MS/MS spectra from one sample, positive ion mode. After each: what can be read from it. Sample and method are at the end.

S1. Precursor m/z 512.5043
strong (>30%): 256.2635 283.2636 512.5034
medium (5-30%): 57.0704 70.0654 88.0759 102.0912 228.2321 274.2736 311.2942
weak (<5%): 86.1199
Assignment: The ion is C32H66NO3+. It comes off at 388 s.
Peak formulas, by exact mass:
- m/z 512.5034 C32H66NO3+ precursor
- m/z 311.2942 C20H39O2+
- m/z 283.2636 C18H35O2+
- m/z 274.2736 C16H36NO2+
- m/z 256.2635 C16H34NO+
- m/z 228.2321 C14H30NO+
- m/z 102.0912 C5H12NO+
- m/z 88.0759 C4H10NO+
- m/z 70.0654 C4H8N+
- m/z 57.0704 C4H9+

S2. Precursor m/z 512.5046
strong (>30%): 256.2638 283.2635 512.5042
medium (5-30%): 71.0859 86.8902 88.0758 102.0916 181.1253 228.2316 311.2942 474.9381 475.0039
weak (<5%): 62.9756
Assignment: The ion is C32H66NO3+. It comes off at 419 s.
Peak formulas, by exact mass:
- m/z 512.5042 C32H66NO3+ precursor
- m/z 311.2942 C20H39O2+
- m/z 283.2635 C18H35O2+
- m/z 256.2638 C16H34NO+
- m/z 228.2316 C14H30NO+
- m/z 102.0916 C5H12NO+
- m/z 88.0758 C4H10NO+
- m/z 71.0859 C5H11+

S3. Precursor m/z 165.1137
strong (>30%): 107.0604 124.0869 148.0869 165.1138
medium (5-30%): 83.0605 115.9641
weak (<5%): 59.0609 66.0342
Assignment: The ion is C8H13N4+. It comes off at 614 s.
Peak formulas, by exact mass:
- m/z 165.1138 C8H13N4+ precursor
- m/z 148.0869 C8H10N3+
- m/z 124.0869 C6H10N3+
- m/z 107.0604 C6H7N2+
- m/z 83.0605 C4H7N2+
- m/z 66.0342 C4H4N+
- m/z 59.0609 C2H7N2+

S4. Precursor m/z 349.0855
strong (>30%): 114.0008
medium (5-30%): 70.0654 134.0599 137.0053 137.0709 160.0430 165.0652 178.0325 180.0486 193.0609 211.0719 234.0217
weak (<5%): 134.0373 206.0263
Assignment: C16H17N2O5S+; most likely C16H16N2O5S as [M+H]+. No structure assigned. It comes off at 43 s.
Peak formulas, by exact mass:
- m/z 234.0217 C11H8NO3S+
- m/z 211.0719 C9H11N2O4+
- m/z 206.0263 C10H8NO2S+
- m/z 193.0609 C9H9N2O3+
- m/z 180.0486 C9H10NOS+
- m/z 178.0325 C9H8NOS+
- m/z 165.0652 C8H9N2O2+
- m/z 160.0430 C6H10NO2S+
- m/z 137.0709 C7H9N2O+
- m/z 137.0053 C7H5OS+
- m/z 134.0599 C8H8NO+
- m/z 114.0008 C4H4NOS+
- m/z 70.0654 C4H8N+

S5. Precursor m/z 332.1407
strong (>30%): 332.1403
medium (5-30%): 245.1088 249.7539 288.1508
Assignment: C17H19FN3O3+; most likely C17H18FN3O3 as [M+H]+. No structure assigned. Class: Quinolines and derivatives. It comes off at 139 s.
Peak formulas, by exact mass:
- m/z 332.1403 C17H19FN3O3+ precursor
- m/z 288.1508 C16H19FN3O+
- m/z 245.1088 C14H14FN2O+

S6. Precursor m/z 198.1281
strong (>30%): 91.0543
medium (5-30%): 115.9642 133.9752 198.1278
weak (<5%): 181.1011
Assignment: The ion is C14H16N+. Class: Benzene and substituted derivatives. It comes off at 420 s.
Peak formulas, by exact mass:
- m/z 198.1278 C14H16N+ precursor
- m/z 181.1011 C14H13+
- m/z 91.0543 C7H7+

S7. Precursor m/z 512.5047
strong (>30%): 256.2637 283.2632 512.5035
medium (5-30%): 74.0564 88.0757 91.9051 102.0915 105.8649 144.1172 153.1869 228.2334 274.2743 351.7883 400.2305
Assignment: The ion is C32H66NO3+. It comes off at 430 s.
Peak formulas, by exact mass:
- m/z 512.5035 C32H66NO3+ precursor
- m/z 283.2632 C18H35O2+
- m/z 274.2743 C16H36NO2+
- m/z 256.2637 C16H34NO+
- m/z 102.0915 C5H12NO+
- m/z 88.0757 C4H10NO+

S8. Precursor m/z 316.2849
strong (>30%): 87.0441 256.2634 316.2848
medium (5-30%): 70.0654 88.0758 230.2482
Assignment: C18H38NO3+; most likely C18H37NO3 as [M+H]+. No structure assigned. It comes off at 383 s.
Ranked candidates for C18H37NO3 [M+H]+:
- 2-[dodecyl(2-hydroxyethyl)amino]ethyl acetate, CCCCCCCCCCCCN(CCO)CCOC(C)=O (52%)
- something else (48%)
Peak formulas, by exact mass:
- m/z 316.2848 C18H38NO3+ precursor
- m/z 256.2634 C16H34NO+
- m/z 230.2482 C14H32NO+
- m/z 88.0758 C4H10NO+
- m/z 87.0441 C4H7O2+
- m/z 70.0654 C4H8N+

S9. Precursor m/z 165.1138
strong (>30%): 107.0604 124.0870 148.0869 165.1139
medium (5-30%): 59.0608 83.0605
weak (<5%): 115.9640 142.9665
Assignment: The ion is C8H13N4+. It comes off at 419 s.
Peak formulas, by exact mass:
- m/z 165.1139 C8H13N4+ precursor
- m/z 148.0869 C8H10N3+
- m/z 124.0870 C6H10N3+
- m/z 107.0604 C6H7N2+
- m/z 83.0605 C4H7N2+
- m/z 59.0608 C2H7N2+

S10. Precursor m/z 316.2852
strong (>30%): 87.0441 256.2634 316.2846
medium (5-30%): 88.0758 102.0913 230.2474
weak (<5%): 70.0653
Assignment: C18H38NO3+; most likely C18H37NO3 as [M+H]+. No structure assigned. It comes off at 280 s.
Ranked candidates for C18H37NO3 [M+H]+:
- 2-[dodecyl(2-hydroxyethyl)amino]ethyl acetate, CCCCCCCCCCCCN(CCO)CCOC(C)=O (52%)
- something else (48%)
Peak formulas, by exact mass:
- m/z 316.2846 C18H38NO3+ precursor
- m/z 256.2634 C16H34NO+
- m/z 230.2474 C14H32NO+
- m/z 102.0913 C5H12NO+
- m/z 88.0758 C4H10NO+
- m/z 87.0441 C4H7O2+

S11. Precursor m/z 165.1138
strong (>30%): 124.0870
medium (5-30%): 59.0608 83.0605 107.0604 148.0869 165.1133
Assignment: The ion is C8H13N4+. It comes off at 429 s.
Peak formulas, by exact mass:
- m/z 165.1133 C8H13N4+ precursor
- m/z 148.0869 C8H10N3+
- m/z 124.0870 C6H10N3+
- m/z 107.0604 C6H7N2+
- m/z 83.0605 C4H7N2+
- m/z 59.0608 C2H7N2+

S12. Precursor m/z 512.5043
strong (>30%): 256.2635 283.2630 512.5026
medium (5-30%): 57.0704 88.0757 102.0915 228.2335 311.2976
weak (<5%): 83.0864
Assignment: The ion is C32H66NO3+. It comes off at 409 s.
Peak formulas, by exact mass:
- m/z 512.5026 C32H66NO3+ precursor
- m/z 283.2630 C18H35O2+
- m/z 256.2635 C16H34NO+
- m/z 102.0915 C5H12NO+
- m/z 88.0757 C4H10NO+
- m/z 83.0864 C6H11+
- m/z 57.0704 C4H9+

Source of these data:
Acquired on: Q Exactive
Sample metadata: drug class: beta-lactam; extract: methanol-water (1:1); treatment: Amoxicillin; method: C18 reverse phase, positive ESI, Q Exactive; material: drug tablet or capsule
Study: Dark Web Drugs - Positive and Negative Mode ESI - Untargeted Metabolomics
